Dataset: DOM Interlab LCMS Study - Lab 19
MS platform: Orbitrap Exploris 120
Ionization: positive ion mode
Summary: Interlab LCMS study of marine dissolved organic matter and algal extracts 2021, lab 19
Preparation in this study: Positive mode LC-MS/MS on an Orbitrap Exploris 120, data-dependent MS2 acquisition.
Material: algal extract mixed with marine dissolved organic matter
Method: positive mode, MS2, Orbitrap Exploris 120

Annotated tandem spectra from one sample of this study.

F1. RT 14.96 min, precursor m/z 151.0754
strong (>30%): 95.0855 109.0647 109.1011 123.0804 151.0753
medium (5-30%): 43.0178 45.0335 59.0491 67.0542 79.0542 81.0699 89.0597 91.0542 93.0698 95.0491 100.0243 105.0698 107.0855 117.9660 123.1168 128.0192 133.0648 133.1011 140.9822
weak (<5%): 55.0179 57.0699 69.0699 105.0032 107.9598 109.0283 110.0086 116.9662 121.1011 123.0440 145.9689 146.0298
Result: Composition C9H11O2+; not identified further. Estimated probability 1.00.
Assigned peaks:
43.0178: C2H3O+ loss of C7H8O
45.0335: C2H5O+ loss of C7H6O
59.0491: C3H7O+ loss of C6H4O
67.0542: C5H7+ loss of C4H4O2
69.0699: C5H9+ loss of C4H2O2
79.0542: C6H7+ loss of C3H4O2
81.0699: C6H9+ loss of C3H2O2
91.0542: C7H7+ loss of C2H4O2
93.0698: C7H9+ loss of C2H2O2
95.0491: C6H7O+ loss of C3H4O
95.0855: C7H11+ loss of C2O2
105.0698: C8H9+ loss of CH2O2
107.0855: C8H11+ loss of CO2
109.0283: C6H5O2+ loss of C3H6
109.0647: C7H9O+ loss of C2H2O
123.0440: C7H7O2+ loss of C2H4
133.0648: C9H9O+ loss of H2O
151.0753: C9H11O2+ precursor

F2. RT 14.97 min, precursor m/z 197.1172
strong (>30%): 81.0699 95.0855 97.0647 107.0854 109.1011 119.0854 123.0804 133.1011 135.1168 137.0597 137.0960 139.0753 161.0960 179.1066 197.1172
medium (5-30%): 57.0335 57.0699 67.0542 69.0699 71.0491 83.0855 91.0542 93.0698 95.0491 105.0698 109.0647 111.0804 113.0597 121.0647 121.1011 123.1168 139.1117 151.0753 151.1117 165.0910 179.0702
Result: Likely formula C11H16O3 ([M+H]+, ion C11H17O3+). Estimated probability 0.77.
Candidates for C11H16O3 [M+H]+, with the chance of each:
Loliolide, CC1(C)CC(O)CC2(C)OC(=O)C=C12, p=29%
something else, p=71%
Assigned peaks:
57.0335: C3H5O+ loss of C8H12O2
57.0699: C4H9+ loss of C7H8O3
67.0542: C5H7+ loss of C6H10O3
69.0699: C5H9+ loss of C6H8O3
71.0491: C4H7O+ loss of C7H10O2
81.0699: C6H9+ loss of C5H8O3
83.0855: C6H11+ loss of C5H6O3
91.0542: C7H7+ loss of C4H10O3
93.0698: C7H9+ loss of C4H8O3
95.0491: C6H7O+ loss of C5H10O2
95.0855: C7H11+ loss of C4H6O3
97.0647: C6H9O+ loss of C5H8O2
105.0698: C8H9+ loss of C3H8O3
107.0854: C8H11+ loss of C3H6O3
109.0647: C7H9O+ loss of C4H8O2
109.1011: C8H13+ loss of C3H4O3
111.0804: C7H11O+ loss of C4H6O2
113.0597: C6H9O2+ loss of C5H8O
119.0854: C9H11+ loss of C2H6O3
121.0647: C8H9O+ loss of C3H8O2
123.1168: C9H15+ loss of C2H2O3
133.1011: C10H13+ loss of CH2O2 + H2O
135.1168: C10H15+ loss of CH2O3
137.0597: C8H9O2+ loss of C3H8O
137.0960: C9H13O+ loss of C2H4O2
139.0753: C8H11O2+ loss of C3H6O
139.1117: C9H15O+ loss of C2H2O2
151.0753: C9H11O2+ loss of C2H6O
151.1117: C10H15O+ loss of CH2O2
161.0960: C11H13O+ loss of 2 H2O
165.0910: C10H13O2+ loss of CH4O
179.1066: C11H15O2+ loss of H2O
197.1172: C11H17O3+ precursor

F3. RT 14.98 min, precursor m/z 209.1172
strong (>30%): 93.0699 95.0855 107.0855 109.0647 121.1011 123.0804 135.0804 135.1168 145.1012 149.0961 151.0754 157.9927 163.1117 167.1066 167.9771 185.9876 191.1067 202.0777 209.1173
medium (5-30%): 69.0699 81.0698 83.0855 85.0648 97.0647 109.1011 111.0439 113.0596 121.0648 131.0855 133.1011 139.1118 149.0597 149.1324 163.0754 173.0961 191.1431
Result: Composition C12H17O3+; not identified further. Estimated probability 0.99.
Assigned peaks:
69.0699: C5H9+ loss of C7H8O3
81.0698: C6H9+ loss of C6H8O3
83.0855: C6H11+ loss of C6H6O3
85.0648: C5H9O+ loss of C7H8O2
93.0699: C7H9+ loss of C5H8O3
95.0855: C7H11+ loss of C5H6O3
97.0647: C6H9O+ loss of C6H8O2
107.0855: C8H11+ loss of C4H6O3
109.0647: C7H9O+ loss of C5H8O2
109.1011: C8H13+ loss of C4H4O3
111.0439: C6H7O2+ loss of C6H10O
113.0596: C6H9O2+ loss of C6H8O
121.0648: C8H9O+ loss of C4H8O2
131.0855: C10H11+ loss of C2H6O3
133.1011: C10H13+ loss of C2H4O3
135.0804: C9H11O+ loss of C3H6O2
135.1168: C10H15+ loss of C2H2O3
139.1118: C9H15O+ loss of C3H2O2
145.1012: C11H13+ loss of CH2O2 + H2O
149.0597: C9H9O2+ loss of C3H8O
149.0961: C10H13O+ loss of C2H4O2
151.0754: C9H11O2+ loss of C3H6O
163.0754: C10H11O2+ loss of C2H6O
163.1117: C11H15O+ loss of CH2O2
167.1066: C10H15O2+ loss of C2H2O
173.0961: C12H13O+ loss of 2 H2O
191.1067: C12H15O2+ loss of H2O
209.1173: C12H17O3+ precursor

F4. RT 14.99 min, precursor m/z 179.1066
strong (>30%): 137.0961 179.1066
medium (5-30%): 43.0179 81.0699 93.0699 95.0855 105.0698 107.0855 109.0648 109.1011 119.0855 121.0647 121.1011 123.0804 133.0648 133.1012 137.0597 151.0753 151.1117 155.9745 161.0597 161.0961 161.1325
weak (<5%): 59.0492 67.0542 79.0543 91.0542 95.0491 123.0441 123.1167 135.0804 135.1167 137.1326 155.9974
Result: Composition C11H15O2+; not identified further. Estimated probability 1.00.
Assigned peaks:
43.0179: C2H3O+ loss of C9H12O
79.0543: C6H7+ loss of C5H8O2
81.0699: C6H9+ loss of C5H6O2
91.0542: C7H7+ loss of C4H8O2
93.0699: C7H9+ loss of C4H6O2
95.0491: C6H7O+ loss of C5H8O
95.0855: C7H11+ loss of C4H4O2
105.0698: C8H9+ loss of C3H6O2
107.0855: C8H11+ loss of C3H4O2
109.0648: C7H9O+ loss of C4H6O
109.1011: C8H13+ loss of C3H2O2
119.0855: C9H11+ loss of C2H4O2
121.0647: C8H9O+ loss of C3H6O
123.1167: C9H15+ loss of C2O2
133.0648: C9H9O+ loss of C2H6O
133.1012: C10H13+ loss of CH2O2
137.0597: C8H9O2+ loss of C3H6
137.0961: C9H13O+ loss of C2H2O
151.0753: C9H11O2+ loss of C2H4
151.1117: C10H15O+ loss of CO
161.0961: C11H13O+ loss of H2O
179.1066: C11H15O2+ precursor

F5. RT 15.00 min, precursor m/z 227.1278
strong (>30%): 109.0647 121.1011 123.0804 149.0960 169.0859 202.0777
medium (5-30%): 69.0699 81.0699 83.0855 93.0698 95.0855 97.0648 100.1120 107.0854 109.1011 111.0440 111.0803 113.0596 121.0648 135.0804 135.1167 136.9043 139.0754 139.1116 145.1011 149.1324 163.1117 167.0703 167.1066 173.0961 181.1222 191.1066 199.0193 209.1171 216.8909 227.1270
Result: Likely formula C12H18O4 ([M+H]+, ion C12H19O4+). Estimated probability 0.83.
Assigned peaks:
69.0699: C5H9+ loss of C7H10O4
81.0699: C6H9+ loss of C6H10O4
83.0855: C6H11+ loss of C6H8O4
93.0698: C7H9+ loss of C5H10O4
95.0855: C7H11+ loss of C5H8O4
97.0648: C6H9O+ loss of C6H10O3
107.0854: C8H11+ loss of C4H8O4
109.0647: C7H9O+ loss of C5H10O3
109.1011: C8H13+ loss of C4H6O4
111.0440: C6H7O2+ loss of C6H12O2
111.0803: C7H11O+ loss of C5H8O3
113.0596: C6H9O2+ loss of C6H10O2
121.0648: C8H9O+ loss of C4H10O3
135.0804: C9H11O+ loss of C3H8O3
135.1167: C10H15+ loss of C2H4O4
139.0754: C8H11O2+ loss of C4H8O2
139.1116: C9H15O+ loss of C3H4O3
145.1011: C11H13+ loss of CH6O4
149.0960: C10H13O+ loss of C2H6O3
149.1324: C11H17+ loss of CH2O4
163.1117: C11H15O+ loss of CH2O2 + H2O
167.0703: C9H11O3+ loss of C3H8O
167.1066: C10H15O2+ loss of C2H4O2
169.0859: C9H13O3+ loss of C3H6O
173.0961: C12H13O+ loss of 3 H2O
181.1222: C11H17O2+ loss of CH2O2
191.1066: C12H15O2+ loss of 2 H2O
209.1171: C12H17O3+ loss of H2O
227.1270: C12H19O4+ precursor
